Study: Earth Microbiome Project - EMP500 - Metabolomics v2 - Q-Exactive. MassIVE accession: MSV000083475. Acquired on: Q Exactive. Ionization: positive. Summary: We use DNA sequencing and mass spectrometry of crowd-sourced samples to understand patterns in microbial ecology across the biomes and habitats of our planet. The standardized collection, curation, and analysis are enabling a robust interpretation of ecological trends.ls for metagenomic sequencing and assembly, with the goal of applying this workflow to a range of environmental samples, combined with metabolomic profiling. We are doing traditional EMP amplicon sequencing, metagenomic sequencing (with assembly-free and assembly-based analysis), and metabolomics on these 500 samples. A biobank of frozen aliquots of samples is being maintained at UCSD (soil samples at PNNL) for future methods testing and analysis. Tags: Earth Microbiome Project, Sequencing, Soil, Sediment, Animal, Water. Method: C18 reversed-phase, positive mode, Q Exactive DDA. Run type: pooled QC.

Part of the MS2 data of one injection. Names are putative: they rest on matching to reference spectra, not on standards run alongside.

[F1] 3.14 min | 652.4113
1) m/z 87.0441 (12) = C4H7O2+
2) m/z 89.0597 (100) = C4H9O2+
3) m/z 131.0700 (3) = C6H11O3+
4) m/z 133.0858 (53) = C6H13O3+
5) m/z 175.0963 (2) = C8H15O4+
6) m/z 177.1120 (11) = C8H17O4+
Assignment: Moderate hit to HO-PEG14-OH, OCCOCCOCCOCCOCCOCCOCCOCCOCCOCCOCCOCCOCCOCCO; C28H58O15 as [M+NH4]+. The formula is firmer than the structure.

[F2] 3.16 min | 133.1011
1) m/z 63.9407 (2)
2) m/z 68.9731 (2)
3) m/z 77.0414 (2)
4) m/z 89.0598 (11)
5) m/z 91.0543 (4) = C7H7+
6) m/z 92.0577 (3)
7) m/z 105.0700 (18) = C8H9+
8) m/z 118.0775 (3) = C9H10+•
9) m/z 131.0852 (4)
10) m/z 133.1011 (100) = C10H13+ (precursor)
Assignment: Ion formula C10H13+; adduct and structure open. Confidence 1.00.
Possible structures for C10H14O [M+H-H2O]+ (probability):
- 0.11 p-Cymen-8-ol, Cc1ccc(C(C)(C)O)cc1
- 0.05 Cuminyl alcohol, CC(C)c1ccc(CO)cc1
- 0.84 something else

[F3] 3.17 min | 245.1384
1) m/z 55.0547 (25) = C4H7+
2) m/z 57.0340 (10) = C3H5O+
3) m/z 67.0547 (9) = C5H7+
4) m/z 69.0339 (8) = C4H5O+
5) m/z 79.0543 (9) = C6H7+
6) m/z 81.0702 (9) = C6H9+
7) m/z 83.0856 (28) = C6H11+
8) m/z 97.1012 (91) = C7H13+
9) m/z 107.0855 (19) = C8H11+
10) m/z 109.1015 (6) = C8H13+
11) m/z 125.0961 (100) = C8H13O+
12) m/z 131.9659 (6)
13) m/z 135.0802 (9) = C9H11O+
14) m/z 143.1066 (10)
15) m/z 153.0912 (12) = C9H13O2+
16) m/z 171.1017 (18) = C9H15O3+
17) m/z 189.1121 (76) = C9H17O4+
18) m/z 245.1384 (52) = C12H21O5+ (precursor)
Assignment: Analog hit: Diethyl 2-methyl-3-oxosuccinate | CCOC(=O)C(=O)C(C)C(=O)OCC | [M+H]+ | delta +42.0470 | +C3H6. 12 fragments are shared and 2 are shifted. Likely C12H20O5, observed as [M+H]+. Treat the relationship as a lead only.

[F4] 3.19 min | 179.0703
1) m/z 55.0184 (29) = C3H3O+
2) m/z 58.0656 (5)
3) m/z 91.0543 (15) = C7H7+ benzyl/tropylium
4) m/z 105.0700 (18) = C8H9+
5) m/z 119.0490 (31) = C8H7O+
6) m/z 133.0646 (14) = C9H9O+
7) m/z 146.0366 (6)
8) m/z 147.0441 (100) = C9H7O2+ coumaroyl acylium
9) m/z 155.9747 (8)
10) m/z 161.0597 (54) = C10H9O2+
11) m/z 179.0705 (60) = C10H11O3+ (precursor)
Assignment: Level 2: Coniferyl aldehyde | C10H10O3 | [M+H]+ | COc1cc(C=CC=O)ccc1O. (Benzenoids > Phenols)

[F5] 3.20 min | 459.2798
1) m/z 73.0651 (2)
2) m/z 87.0439 (7) = C4H7O2+
3) m/z 89.0598 (100) = C4H9O2+ (*CCOCCO)
4) m/z 107.0703 (4)
5) m/z 133.0859 (57) = C6H13O3+ (*CCOCCOCCO)
6) m/z 177.1119 (10) = C8H17O4+ (*CCOCCOCCOCCO)
Assignment: C20H42O11, seen as [M+H]+; assigned to decaethylene glycol, OCCOCCOCCOCCOCCOCCOCCOCCOCCOCCO. Class: Organooxygen compounds. Confidence 0.92.
Possible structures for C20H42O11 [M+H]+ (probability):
- 0.92 decaethylene glycol, OCCOCCOCCOCCOCCOCCOCCOCCOCCOCCO
- 0.08 something else

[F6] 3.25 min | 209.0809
1) m/z 55.0184 (85) = C3H3O+
2) m/z 79.0544 (7)
3) m/z 91.0543 (9) = C7H7+ benzyl/tropylium
4) m/z 93.0697 (17) = C7H9+
5) m/z 103.0543 (18) = C8H7+
6) m/z 121.0651 (29) = C8H9O+
7) m/z 131.0489 (20) = C9H7O+
8) m/z 145.0283 (35) = C9H5O2+
9) m/z 148.0519 (8)
10) m/z 149.0598 (43) = C9H9O2+
11) m/z 153.0547 (16) = C8H9O3+ (*c1cc(OC)c(O)c(OC)c1)
12) m/z 163.0751 (10)
13) m/z 166.0620 (8)
14) m/z 177.0547 (100) = C10H9O3+ feruloyl acylium
15) m/z 181.0849 (11)
16) m/z 191.0701 (42) = C11H11O3+
17) m/z 194.0586 (7)
18) m/z 209.0807 (67) = C11H13O4+ (precursor)
Assignment: Level 2: Sinapaldehyde | C11H12O4 | [M+H]+ | O(C)c1cc(C=CC=O)cc(OC)c1O. Belongs to Phenols.

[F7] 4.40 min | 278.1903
1) m/z 58.0655 (4) = C3H8N+ dimethyliminium
2) m/z 84.0808 (11) = C5H10N+
3) m/z 91.0542 (43) = C7H7+ benzyl/tropylium
4) m/z 105.0698 (35) = C8H9+
5) m/z 117.0697 (32) = C9H9+
6) m/z 129.0697 (3) = C10H9+
7) m/z 141.0700 (1) = C11H9+
8) m/z 155.0854 (11) = C12H11+
9) m/z 178.0775 (3)
10) m/z 179.0854 (5) = C14H11+
11) m/z 191.0852 (18) = C15H11+
12) m/z 193.1012 (2) = C15H13+
13) m/z 204.0931 (3)
14) m/z 205.1009 (7) = C16H13+ (*C=C1c2ccccc2CCc2ccccc21)
15) m/z 207.1167 (1) = C16H15+ (*C=C1c2ccccc2CCc2ccccc21)
16) m/z 218.1089 (8) = C17H14+•
17) m/z 233.1323 (45) = C18H17+
18) m/z 278.1901 (100) = C20H24N+ (precursor)
Assignment: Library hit: Amitriptyline; C20H23N; [M+H]+; CN(C)CCC=C1c2ccccc2CCc2ccccc21. Compound class: Dibenzocycloheptenes.

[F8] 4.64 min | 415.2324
1) m/z 55.0547 (23) = C4H7+
2) m/z 67.0544 (8) = C5H7+
3) m/z 69.0335 (5) = C4H5O+
4) m/z 69.0702 (6) = C5H9+
5) m/z 79.0545 (8) = C6H7+
6) m/z 81.0701 (6) = C6H9+
7) m/z 83.0855 (21) = C6H11+
8) m/z 93.0700 (5) = C7H9+
9) m/z 97.1012 (85) = C7H13+
10) m/z 107.0854 (24) = C8H11+
11) m/z 119.0856 (5) = C9H11+
12) m/z 125.0960 (100) = C8H13O+
13) m/z 135.0800 (5) = C9H11O+
14) m/z 143.1061 (7) = C8H15O2+
15) m/z 171.1017 (8) = C9H15O3+
16) m/z 189.1118 (57) = C9H17O4+
17) m/z 227.1283 (20) = C12H19O4+
18) m/z 415.2336 (26) = C21H35O8+ (precursor)
Assignment: Ion formula C21H35O8+; adduct and structure open. Confidence 0.94.

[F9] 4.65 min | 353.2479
1) m/z 83.0857 (10) = C6H11+
2) m/z 143.0855 (8) = C11H11+
3) m/z 145.1014 (8) = C11H13+
4) m/z 157.1010 (9) = C12H13+
5) m/z 197.1315 (9) = C15H17+
6) m/z 209.1315 (13) = C16H17+
7) m/z 225.1639 (12) = C17H21+
8) m/z 235.1479 (31) = C18H19+
9) m/z 243.1379 (24) = C16H19O2+
10) m/z 245.1533 (11) = C16H21O2+
11) m/z 253.1584 (25) = C18H21O+
12) m/z 271.1681 (37) = C18H23O2+
13) m/z 285.1842 (9) = C19H25O2+
14) m/z 297.1849 (18) = C20H25O2+
15) m/z 307.2419 (17) = C23H31+
16) m/z 317.2265 (20) = C24H29+
17) m/z 335.2356 (34)
18) m/z 353.2485 (100) = C24H33O2+ (precursor)
Assignment: Ion formula C24H33O2+; adduct and structure open. Class: Steroids and steroid derivatives. Confidence 1.00.

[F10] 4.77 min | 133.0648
1) m/z 89.0021 (16)
2) m/z 91.0542 (16) = C7H7+
3) m/z 96.8723 (6)
4) m/z 105.0699 (48) = C8H9+
5) m/z 127.8742 (6)
6) m/z 133.0647 (100) = C9H9O+ (precursor)
Assignment: Likely formula C9H8O ([M+H]+, ion C9H9O+). Confidence 0.90.
Possible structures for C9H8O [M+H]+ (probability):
- 0.05 bicyclo[3.2.2]nona-1(7),5,8-trien-2-one, O=C1CCc2ccc1cc2
- 0.04 cinnamaldehyde, O=CC=Cc1ccccc1
- 0.03 cyclonona-2,4,6,8-tetraen-1-one, O=C1C=CC=CC=CC=C1
- 0.88 something else

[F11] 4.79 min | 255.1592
1) m/z 57.0704 (9) = C4H9+
2) m/z 83.0855 (2)
3) m/z 95.0857 (6) = C7H11+
4) m/z 109.1011 (16) = C8H13+
5) m/z 125.0962 (5) = C8H13O+
6) m/z 135.0803 (6) = C9H11O+
7) m/z 135.1164 (4)
8) m/z 137.0960 (6) = C9H13O+
9) m/z 139.0750 (14) = C8H11O2+
10) m/z 149.1322 (12) = C11H17+
11) m/z 151.1478 (11) = C11H19+
12) m/z 167.1429 (7) = C11H19O+
13) m/z 175.1471 (3)
14) m/z 191.1434 (6) = C13H19O+
15) m/z 193.1588 (3)
16) m/z 195.1378 (100) = C12H19O2+
17) m/z 232.9274 (4)
18) m/z 255.1589 (7) = C14H23O4+ (precursor)
Assignment: Likely formula C14H22O4 ([M+H]+, ion C14H23O4+). Confidence 0.91.

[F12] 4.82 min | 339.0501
1) m/z 285.0391 (100) = C15H9O6+
2) m/z 301.0345 (2)
3) m/z 303.0497 (32)
4) m/z 339.0498 (16) = C18H11O7+ (precursor)
Assignment: Ion formula probably C18H11O7+. Confidence 0.89.

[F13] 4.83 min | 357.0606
1) m/z 285.0392 (100) = C15H9O6+
2) m/z 303.0497 (31) = C15H11O7+
3) m/z 339.0498 (24) = C18H11O7+
Assignment: Ion formula C18H13O8+; adduct and structure open. Confidence 1.00.

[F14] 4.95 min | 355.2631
1) m/z 81.0700 (8) = C6H9+
2) m/z 93.0698 (6) = C7H9+
3) m/z 95.0855 (8) = C7H11+
4) m/z 105.0698 (9) = C8H9+
5) m/z 107.0855 (10) = C8H11+
6) m/z 109.1011 (6) = C8H13+
7) m/z 119.0855 (9) = C9H11+
8) m/z 133.1011 (8) = C10H13+
9) m/z 145.1011 (10) = C11H13+
10) m/z 147.1167 (7) = C11H15+
11) m/z 159.1168 (13) = C12H15+
12) m/z 161.1324 (6) = C12H17+
13) m/z 185.1322 (9) = C14H17+
14) m/z 199.1478 (9) = C15H19+
15) m/z 213.1635 (13) = C16H21+
16) m/z 227.1790 (6) = C17H23+
17) m/z 245.1532 (10) = C16H21O2+
18) m/z 355.2630 (100) = C24H35O2+ (precursor)
Assignment: Ion formula C24H35O2+; adduct and structure open. Class: Steroids and steroid derivatives. Confidence 1.00.

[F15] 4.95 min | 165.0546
1) m/z 109.1013 (2)
2) m/z 121.0283 (74) = C7H5O2+
3) m/z 124.0869 (2)
4) m/z 142.0257 (2)
5) m/z 165.0546 (100) = C9H9O3+ (precursor)
Assignment: Ion formula C9H9O3+; adduct and structure open. Confidence 0.97.

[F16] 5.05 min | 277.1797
1) m/z 79.0543 (4)
2) m/z 81.0700 (11) = C6H9+
3) m/z 93.0699 (4) = C7H9+
4) m/z 95.0856 (5) = C7H11+
5) m/z 107.0853 (3)
6) m/z 109.0648 (7) = C7H9O+
7) m/z 111.0440 (12) = C6H7O2+
8) m/z 121.1009 (5) = C9H13+
9) m/z 131.0852 (4)
10) m/z 133.1005 (4) = C10H13+
11) m/z 135.1165 (8) = C10H15+
12) m/z 137.0595 (100) = C8H9O2+
13) m/z 147.1166 (5) = C11H15+
14) m/z 161.0957 (5) = C11H13O+
15) m/z 161.1317 (3)
16) m/z 203.1792 (6) = C15H23+
17) m/z 231.1742 (4) = C16H23O+
18) m/z 277.1782 (6) = C17H25O3+ (precursor)
Assignment: Ion formula C17H25O3+; adduct and structure open. Confidence 1.00.

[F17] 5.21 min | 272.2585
1) m/z 57.0704 (3)
2) m/z 71.0856 (2)
3) m/z 86.0601 (7) = C4H8NO+
4) m/z 100.0756 (17) = C5H10NO+
5) m/z 104.0706 (5) = C4H10NO2+
6) m/z 118.0858 (3)
7) m/z 150.0565 (2)
8) m/z 192.9108 (2)
9) m/z 205.7678 (3)
10) m/z 231.9557 (2)
11) m/z 234.9545 (2)
12) m/z 254.2476 (100) = C16H32NO+
13) m/z 272.2584 (51) = C16H34NO2+ (precursor)
Assignment: Likely formula C16H33NO2 ([M+H]+, ion C16H34NO2+). Confidence 0.80.
Possible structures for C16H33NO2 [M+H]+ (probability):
- 0.11 CCCCCCCCCCCCN1CCOC(O)C1 (in silico)
- 0.89 something else

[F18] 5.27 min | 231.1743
1) m/z 91.0541 (6) = C7H7+
2) m/z 105.0697 (8) = C8H9+
3) m/z 119.0854 (5) = C9H11+
4) m/z 129.0700 (6) = C10H9+
5) m/z 131.0853 (6) = C10H11+
6) m/z 133.1011 (7) = C10H13+
7) m/z 143.0856 (4) = C11H11+
8) m/z 145.1011 (5) = C11H13+
9) m/z 147.0803 (26) = C10H11O+
10) m/z 147.1167 (11) = C11H15+
11) m/z 157.1011 (8) = C12H13+
12) m/z 161.0960 (4) = C11H13O+
13) m/z 171.1166 (9) = C13H15+
14) m/z 175.1114 (4) = C12H15O+
15) m/z 187.1479 (7) = C14H19+
16) m/z 189.1637 (4) = C14H21+
17) m/z 213.1635 (23) = C16H21+
18) m/z 231.1742 (100) = C16H23O+ (precursor)
Assignment: Ion formula C16H23O+; adduct and structure open. Confidence 1.00.

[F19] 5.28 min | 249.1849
1) m/z 67.0546 (13) = C5H7+
2) m/z 81.0698 (16) = C6H9+
3) m/z 93.0698 (25) = C7H9+
4) m/z 95.0856 (23) = C7H11+
5) m/z 105.0698 (11) = C8H9+
6) m/z 107.0854 (22) = C8H11+
7) m/z 109.1013 (12) = C8H13+
8) m/z 119.0852 (17) = C9H11+
9) m/z 121.1009 (22) = C9H13+
10) m/z 133.1010 (28) = C10H13+
11) m/z 135.1164 (22) = C10H15+
12) m/z 147.1166 (30) = C11H15+
13) m/z 171.1171 (11) = C13H15+
14) m/z 175.1107 (11) = C12H15O+
15) m/z 189.1636 (52) = C14H21+
16) m/z 213.1636 (18) = C16H21+
17) m/z 231.1745 (26) = C16H23O+
18) m/z 249.1848 (100) = C16H25O2+ (precursor)
Assignment: Ion formula C16H25O2+; adduct and structure open. Confidence 1.00.

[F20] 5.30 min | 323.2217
1) m/z 81.0700 (13) = C6H9+
2) m/z 93.0697 (21) = C7H9+
3) m/z 95.0855 (18) = C7H11+
4) m/z 107.0854 (15) = C8H11+
5) m/z 119.0856 (16) = C9H11+
6) m/z 121.1011 (16) = C9H13+
7) m/z 129.0542 (15) = C6H9O3+
8) m/z 133.1010 (35) = C10H13+
9) m/z 147.1166 (45) = C11H15+
10) m/z 157.1008 (17) = C12H13+
11) m/z 171.1167 (27) = C13H15+
12) m/z 187.1485 (13) = C14H19+
13) m/z 189.1636 (99) = C14H21+
14) m/z 203.1797 (34) = C15H23+
15) m/z 213.1635 (69) = C16H21+
16) m/z 231.1742 (100) = C16H23O+
17) m/z 249.1850 (17) = C16H25O2+
18) m/z 323.2207 (22) = C19H31O4+ (precursor)
Assignment: Ion formula C19H31O4+; adduct and structure open. Confidence 1.00.

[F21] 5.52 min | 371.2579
1) m/z 105.0699 (7) = C8H9+
2) m/z 107.0854 (5) = C8H11+
3) m/z 133.1010 (7) = C10H13+
4) m/z 145.1010 (35) = C11H13+
5) m/z 147.1167 (95) = C11H15+
6) m/z 159.1167 (9) = C12H15+
7) m/z 161.1320 (11) = C12H17+
8) m/z 165.1271 (13) = C11H17O+
9) m/z 197.1318 (5) = C15H17+
10) m/z 199.1477 (11) = C15H19+
11) m/z 211.1478 (9) = C16H19+
12) m/z 213.1635 (14) = C16H21+
13) m/z 225.1633 (5) = C17H21+
14) m/z 307.2415 (17) = C23H31+
15) m/z 325.2522 (100) = C23H33O+
16) m/z 335.2362 (14) = C24H31O+
17) m/z 353.2474 (21) = C24H33O2+
18) m/z 371.2585 (44) = C24H35O3+ (precursor)
Assignment: Ion formula C24H35O3+; adduct and structure open. Class: Steroids and steroid derivatives. Confidence 1.00.

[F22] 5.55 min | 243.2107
1) m/z 67.0545 (9) = C5H7+
2) m/z 81.0701 (12) = C6H9+
3) m/z 91.0543 (6) = C7H7+
4) m/z 95.0854 (8) = C7H11+
5) m/z 109.1012 (9) = C8H13+
6) m/z 119.0854 (9) = C9H11+
7) m/z 121.1011 (9) = C9H13+
8) m/z 131.0857 (7) = C10H11+
9) m/z 133.1010 (14) = C10H13+
10) m/z 135.1167 (10) = C10H15+
11) m/z 145.1012 (10) = C11H13+
12) m/z 147.1163 (13) = C11H15+
13) m/z 149.1322 (7) = C11H17+
14) m/z 159.1167 (11) = C12H15+
15) m/z 161.1323 (27) = C12H17+
16) m/z 173.1322 (14) = C13H17+
17) m/z 187.1479 (10) = C14H19+
18) m/z 243.2107 (100) = C18H27+ (precursor)
Assignment: Ion formula C18H27+; adduct and structure open. Confidence 1.00.

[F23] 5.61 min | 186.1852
1) m/z 71.0858 (16) = C5H11+
2) m/z 84.9600 (5)
3) m/z 116.1069 (67) = C6H14NO+
4) m/z 186.1851 (100) = C11H24NO+ (precursor)
Assignment: Likely formula C11H23NO ([M+H]+, ion C11H24NO+). Confidence 0.97.
Possible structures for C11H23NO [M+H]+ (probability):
- 0.12 CCC(C)CNC(=O)C(C)C(C)C (in silico)
- 0.08 N-[(2S)-2-methylbutyl]hexanamide, CCCCCC(=O)NCC(C)CC
- 0.08 3-methyl-N-(2-methylbutyl)pentanamide, CCC(C)CNC(=O)CC(C)CC
- 0.07 N-pentylhexanamide, CCCCCNC(=O)CCCCC
- 0.65 something else

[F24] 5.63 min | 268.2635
1) m/z 55.0547 (5) = C4H7+
2) m/z 56.0499 (15) = C3H6N+
3) m/z 57.0706 (4) = C4H9+
4) m/z 63.9007 (5)
5) m/z 69.0700 (10) = C5H9+
6) m/z 74.0599 (5) = C3H8NO+
7) m/z 81.0703 (7) = C6H9+
8) m/z 83.0854 (7) = C6H11+
9) m/z 95.0856 (11) = C7H11+
10) m/z 238.2524 (17) = C16H32N+
11) m/z 250.2516 (10)
12) m/z 268.2630 (100) = C17H34NO+ (precursor)
Assignment: Ion formula C17H34NO+; adduct and structure open. Confidence 1.00.

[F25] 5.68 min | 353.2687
1) m/z 67.0545 (35) = C5H7+
2) m/z 79.0544 (24) = C6H7+
3) m/z 81.0700 (53) = C6H9+
4) m/z 93.0699 (32) = C7H9+
5) m/z 95.0855 (49) = C7H11+
6) m/z 107.0856 (31) = C8H11+
7) m/z 109.1011 (38) = C8H13+
8) m/z 121.1011 (46) = C9H13+
9) m/z 123.1167 (25) = C9H15+
10) m/z 131.0854 (19) = C10H11+
11) m/z 135.1165 (35) = C10H15+
12) m/z 149.1321 (32) = C11H17+
13) m/z 163.1476 (21) = C12H19+
14) m/z 173.1320 (21) = C13H17+
15) m/z 187.1475 (20) = C14H19+
16) m/z 243.2112 (34) = C18H27+
17) m/z 261.2213 (100) = C18H29O+
18) m/z 353.2680 (20) = C21H37O4+ (precursor)
Assignment: Ion formula C21H37O4+; adduct and structure open. Class: Fatty Acyls. Confidence 1.00.

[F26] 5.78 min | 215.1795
1) m/z 81.0700 (3) = C6H9+
2) m/z 83.0856 (2) = C6H11+
3) m/z 93.0700 (2) = C7H9+
4) m/z 95.0855 (7) = C7H11+
5) m/z 104.1307 (1)
6) m/z 105.0699 (7) = C8H9+
7) m/z 107.0854 (9) = C8H11+
8) m/z 109.1012 (5) = C8H13+
9) m/z 119.0856 (9) = C9H11+
10) m/z 121.1012 (6) = C9H13+
11) m/z 131.0856 (4) = C10H11+
12) m/z 133.1010 (13) = C10H13+
13) m/z 145.1011 (9) = C11H13+
14) m/z 147.1165 (3) = C11H15+
15) m/z 159.1166 (15) = C12H15+
16) m/z 173.1320 (9) = C13H17+
17) m/z 187.1482 (3) = C14H19+
18) m/z 215.1795 (100) = C16H23+ (precursor)
Assignment: Ion formula C16H23+; adduct and structure open. Confidence 1.00.

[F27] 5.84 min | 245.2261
1) m/z 67.0546 (16) = C5H7+
2) m/z 79.0543 (10) = C6H7+
3) m/z 81.0701 (16) = C6H9+
4) m/z 91.0542 (11) = C7H7+
5) m/z 93.0698 (10) = C7H9+
6) m/z 95.0856 (18) = C7H11+
7) m/z 107.0854 (12) = C8H11+
8) m/z 109.1011 (10) = C8H13+
9) m/z 119.0854 (18) = C9H11+
10) m/z 121.1012 (22) = C9H13+
11) m/z 133.1010 (25) = C10H13+
12) m/z 135.1169 (13) = C10H15+
13) m/z 147.1161 (21) = C11H15+
14) m/z 149.1324 (12) = C11H17+
15) m/z 161.1324 (36) = C12H17+
16) m/z 163.1479 (17) = C12H19+
17) m/z 175.1483 (20) = C13H19+
18) m/z 245.2264 (100) = C18H29+ (precursor)
Assignment: Ion formula C18H29+; adduct and structure open. Confidence 1.00.

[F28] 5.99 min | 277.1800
1) m/z 67.0545 (26) = C5H7+
2) m/z 69.0702 (18) = C5H9+
3) m/z 79.0544 (56) = C6H7+
4) m/z 81.0699 (44) = C6H9+
5) m/z 91.0541 (16) = C7H7+
6) m/z 93.0698 (100) = C7H9+
7) m/z 95.0854 (33) = C7H11+
8) m/z 105.0699 (17) = C8H9+
9) m/z 107.0854 (73) = C8H11+
10) m/z 109.1009 (20) = C8H13+
11) m/z 121.1012 (88) = C9H13+
12) m/z 133.1011 (15) = C10H13+
13) m/z 135.1166 (100) = C10H15+
14) m/z 137.0596 (44) = C8H9O2+
15) m/z 147.0443 (27) = C9H7O2+
16) m/z 147.1167 (17) = C11H15+
17) m/z 149.1322 (47) = C11H17+
18) m/z 165.0544 (22) = C9H9O3+
Assignment: Ion formula C17H25O3+; adduct and structure open. Confidence 1.00.

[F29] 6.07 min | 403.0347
1) m/z 115.0365 (7)
2) m/z 217.0503 (5) = C12H9O4+
3) m/z 232.0729 (7)
4) m/z 233.0810 (18) = C13H13O4+
5) m/z 260.0678 (68) = C14H12O5+•
6) m/z 276.0996 (8)
7) m/z 288.0643 (6)
8) m/z 291.0417 (6) = C15H12ClO4+
9) m/z 309.0510 (6)
10) m/z 323.0656 (5)
11) m/z 335.0312 (12) = C16H12ClO6+
12) m/z 343.0131 (100) = C15H13Cl2O5+
13) m/z 343.0515 (7)
14) m/z 344.0210 (5)
15) m/z 367.0589 (7)
16) m/z 371.0048 (5)
17) m/z 375.0424 (5)
18) m/z 403.0342 (36) = C17H17Cl2O7+ (precursor)
Assignment: Likely formula C17H16Cl2O7 ([M+H]+, ion C17H17Cl2O7+). Confidence 0.93.
Possible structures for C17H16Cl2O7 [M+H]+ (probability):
- 0.16 COC(=O)C(CC(=O)C(Cl)Cl)c1cc(=O)oc2c(OC)c(OC)ccc12 (in silico)
- 0.84 something else
